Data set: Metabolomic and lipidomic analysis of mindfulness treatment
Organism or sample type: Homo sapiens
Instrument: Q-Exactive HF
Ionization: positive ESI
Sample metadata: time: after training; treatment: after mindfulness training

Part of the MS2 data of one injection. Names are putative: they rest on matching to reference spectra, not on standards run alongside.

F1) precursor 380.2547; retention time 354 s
(67.055, 3) (81.070, 4)(C6H9+) (82.066, 17)(C5H8N+) (93.070, 7)(C7H9+) (96.081, 3)(C6H10N+) (140.068, 16) (264.268, 100) (380.252, 4)(precursor)
Interpretation: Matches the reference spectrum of SPBP 18:1;O2: C18H38NO5P, ion [M+H]+. The places of the oxygens and of any double bond are not determined.

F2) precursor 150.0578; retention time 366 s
(56.050, 94)(C3H6N+ loss of C2H6O2S) (61.011, 45)(C2H5S+ loss of C3H7NO2) (74.024, 6)(C2H4NO2+ loss of C3H8S) (74.061, 8)(C3H8NO+ loss of C2H4OS) (85.029, 3)(C4H5O2+ loss of CH7NS) (87.027, 13)(C4H7S+ loss of CH5NO2) (102.055, 30)(C4H8NO2+ loss of CH4S) (104.053, 100)(C4H10NS+ loss of CH2O2) (133.032, 74)(C5H9O2S+ loss of NH3) (150.058, 11)(precursor)
Interpretation: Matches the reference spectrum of Methionine. Formula C5H11NO2S, ion [M+H]+, structure CSCCC(N)C(=O)O.

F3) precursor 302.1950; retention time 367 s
(60.081, 8)(C3H10N+) (81.070, 16)(C6H9+) (85.029, 72)(C4H5O2+) (95.086, 19)(C7H11+) (102.092, 27)(C5H12NO+) (103.039, 9)(C4H7O3+ loss of C11H21NO2) (123.081, 14)(C8H11O+ loss of C7H17NO4) (123.116, 7)(C9H15+ loss of C6H13NO5) (141.091, 8)(C8H13O2+ loss of C7H15NO3) (144.102, 5)(C7H14NO2+ loss of C8H14O3) (225.112, 5)(C12H17O4+ loss of C3H11NO) (302.195, 100)(precursor)
Interpretation: [M+H]+ of CAR 8:1;O, C15H27NO5 (rule-based lipid annotation).

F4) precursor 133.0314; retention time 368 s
(57.034, 3) (58.996, 9)(C2H3S+ loss of C3H6O2) (61.011, 59)(C2H5S+ loss of C3H4O2) (74.990, 4) (75.027, 4) (77.006, 5)(C2H5OS+ loss of C3H4O) (85.011, 10)(C4H5S+ loss of CH4O2) (85.029, 12)(C4H5O2+ loss of CH4S) (87.027, 100)(C4H7S+ loss of CH2O2) (87.100, 3) (91.022, 3) (105.001, 6)(C3H5O2S+ loss of C2H4) (105.037, 3) (133.032, 30)(precursor)
Interpretation: Ion C5H9O2S+, likely [M+H]+ of C5H8O2S; structure open. (p = 0.93).
Possible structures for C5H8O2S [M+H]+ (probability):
  0.42 3-methylsulfanyloxolan-2-one, CSC1CCOC1=O
  0.58 something else

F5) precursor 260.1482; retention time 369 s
(60.081, 14)(C3H10N+) (71.050, 4) (85.029, 100)(C4H5O2+ loss of C8H17NO3) (86.097, 4) (99.044, 74)(C5H7O2+ loss of C7H15NO3) (117.055, 9)(C5H9O3+ loss of C7H13NO2) (130.049, 3) (144.102, 4)(C7H14NO2+ loss of C5H8O3) (147.076, 7) (201.075, 15)(C9H13O5+ loss of C3H9N) (209.228, 4) (260.149, 96)(precursor)
Interpretation: [M+H]+ of CAR 5:1;O, C12H21NO5 (rule-based lipid annotation).

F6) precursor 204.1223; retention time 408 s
(60.081, 15)(C3H10N+ loss of C6H8O4) (85.029, 100)(C4H5O2+ loss of C5H13NO2) (144.102, 4) (145.049, 12)(C6H9O4+ loss of C3H9N) (204.123, 35)(precursor)
Interpretation: Composition C9H18NO4+; not identified further. (p = 1.00)

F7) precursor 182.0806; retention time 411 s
(91.055, 10)(C7H7+ loss of C2H5NO3) (95.049, 4)(C6H7O+ loss of C3H5NO2) (119.049, 26)(C8H7O+ loss of CH5NO2) (123.044, 39)(C7H7O2+ loss of C2H5NO) (136.075, 100)(C8H10NO+ loss of CH2O2) (147.044, 19)(C9H7O2+ loss of H2O + NH3) (165.054, 39)(C9H9O3+ loss of NH3) (182.081, 4)(precursor)
Interpretation: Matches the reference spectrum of Tyrosine. Formula C9H11NO3, ion [M+H]+, structure NC(Cc1ccc(O)cc1)C(=O)O.

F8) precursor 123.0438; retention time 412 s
(53.039, 5)(C4H5+ loss of C3H2O2) (95.049, 100)(C6H7O+ loss of CO) (123.044, 19)(precursor)
Interpretation: Ion C7H7O2+, likely [M+H]+ of C7H6O2; structure open. (p = 0.94).
Possible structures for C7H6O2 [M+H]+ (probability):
  0.14 4-hydroxybenzaldehyde, O=Cc1ccc(O)cc1
  0.03 3-Hydroxybenzaldehyde, O=Cc1cccc(O)c1
  0.83 something else

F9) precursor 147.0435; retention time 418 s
(91.055, 33)(C7H7+ loss of C2O2) (103.054, 8)(C8H7+ loss of CO2) (119.049, 100)(C8H7O+ loss of CO) (147.044, 20)(precursor)
Interpretation: Composition C9H7O2+; not identified further. (p = 1.00)

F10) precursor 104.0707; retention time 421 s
(58.066, 100)(C3H8N+ loss of CH2O2) (60.081, 10)(C3H10N+ loss of CO2) (104.071, 15)(precursor)
Interpretation: Ion C4H10NO2+, likely [M+H]+ of C4H9NO2; structure open. (p = 0.98).
Possible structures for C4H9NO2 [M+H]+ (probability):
  0.28 2-aminobutyric acid, CCC(N)C(=O)O
  0.04 Dimethylglycine, CN(C)CC(=O)O
  0.03 N-Ethylglycine, CCNCC(=O)O
  0.65 something else

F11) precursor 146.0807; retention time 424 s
(72.081, 4)(C4H10N+ loss of C2H2O3) (82.066, 27)(C5H8N+ loss of CH2O2 + H2O) (100.076, 100)(C5H10NO+ loss of CH2O2) (146.081, 37)(precursor)
Interpretation: Ion C6H12NO3+, likely [M+H]+ of C6H11NO3; structure open. (p = 0.99).
Possible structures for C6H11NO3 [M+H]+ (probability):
  0.30 CN1CC(O)CC1C(=O)O
  0.09 O=C(O)C1CCC(O)CN1
  0.61 something else

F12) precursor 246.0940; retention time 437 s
(126.053, 100)(C4H9NNaO2+ loss of C4H8O4) (143.031, 77)(C4H8NaO4+ loss of C4H9NO2) (210.073, 6) (246.095, 38)(precursor)
Interpretation: Ion C8H17NNaO6+, likely [M+Na]+ of C8H17NO6; structure open. (p = 0.99).
Possible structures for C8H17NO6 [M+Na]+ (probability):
  0.20 O=CC(NCCO)C(O)C(O)C(O)CO (in silico)
  0.06 2-(2-aminoethoxy)-3,4,5,6-tetrahydroxyhexanal, NCCOC(C=O)C(O)C(O)C(O)CO
  0.74 something else

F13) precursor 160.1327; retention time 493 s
(55.055, 3) (60.081, 37)(C3H10N+ loss of C5H8O2) (73.065, 6)(C4H9O+ loss of C4H9NO) (101.060, 100)(C5H9O2+ loss of C3H9N) (160.133, 74)(precursor)
Interpretation: Composition C8H18NO2+; not identified further. (p = 1.00)

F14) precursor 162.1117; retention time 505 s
(60.081, 19)(C3H10N+ loss of C4H6O3) (85.029, 8)(C4H5O2+ loss of C3H11NO) (102.092, 8)(C5H12NO+ loss of C2H4O2) (103.039, 30)(C4H7O3+ loss of C3H9N) (162.112, 100)(precursor)
Interpretation: Composition C7H16NO3+; not identified further. (p = 1.00)

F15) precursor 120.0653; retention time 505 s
(56.050, 57)(C3H6N+ loss of CH2O2 + H2O) (58.066, 7)(C3H8N+ loss of CH2O3) (74.061, 100)(C3H8NO+ loss of CH2O2) (84.045, 4) (102.055, 21)(C4H8NO2+ loss of H2O) (120.065, 4)(precursor)
Interpretation: Ion C4H10NO3+, likely [M+H]+ of C4H9NO3; structure open. (p = 1.00).
Possible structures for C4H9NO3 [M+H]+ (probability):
  0.16 threonine, CC(O)C(N)C(=O)O
  0.84 something else

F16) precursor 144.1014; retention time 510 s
(58.066, 92)(C3H8N+ loss of C4H6O2) (59.074, 38) (144.102, 100)(precursor)
Interpretation: Composition C7H14NO2+; not identified further. (p = 0.99)

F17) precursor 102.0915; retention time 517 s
(56.050, 80)(C3H6N+ loss of C2H6O) (58.066, 41)(C3H8N+ loss of C2H4O) (59.074, 28) (60.045, 46)(C2H6NO+ loss of C3H6) (74.061, 6)(C3H8NO+ loss of C2H4) (84.045, 10) (89.106, 5) (102.092, 100)(precursor)
Interpretation: Composition C5H12NO+; not identified further. (p = 1.00)

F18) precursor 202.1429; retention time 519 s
(62.061, 4)(C2H8NO+ loss of C8H12O2) (85.065, 2)(C5H9O+ loss of C5H11NO2) (102.092, 21)(C5H12NO+ loss of C5H8O2) (128.107, 30)(C7H14NO+ loss of C3H6O2) (143.032, 3) (202.143, 100)(precursor)
Interpretation: Composition C10H20NO3+; not identified further. (p = 1.00)

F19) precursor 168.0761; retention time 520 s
(83.061, 3) (96.068, 3) (109.076, 17)(C6H9N2+ loss of CHNO2) (111.092, 9) (124.087, 100)(C6H10N3+ loss of CO2)
Interpretation: Composition C7H10N3O2+; not identified further. (p = 0.91).
Possible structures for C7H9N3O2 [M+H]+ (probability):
  0.06 Cc1ncc(CN)c(C(=O)O)n1 (in silico)
  0.04 Spinacine, O=C(O)C1Cc2[nH]cnc2CN1
  0.90 something else

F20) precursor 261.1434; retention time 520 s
(84.045, 33)(C4H6NO+ loss of C7H15NO4) (86.097, 100)(C5H12N+ loss of C6H9NO5) (130.049, 10)(C5H8NO3+ loss of C6H13NO2) (132.102, 60)(C6H14NO2+ loss of C5H7NO3) (198.112, 16)(C10H16NO3+ loss of CH5NO2) (244.117, 13)(C11H18NO5+ loss of NH3)
Interpretation: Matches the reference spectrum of gamma-Glutamylleucine. Formula C11H20N2O5, ion [M+H]+, structure CC(C)CC(NC(=O)CCC(N)C(=O)O)C(=O)O. No standard was run, so an isomer is possible.
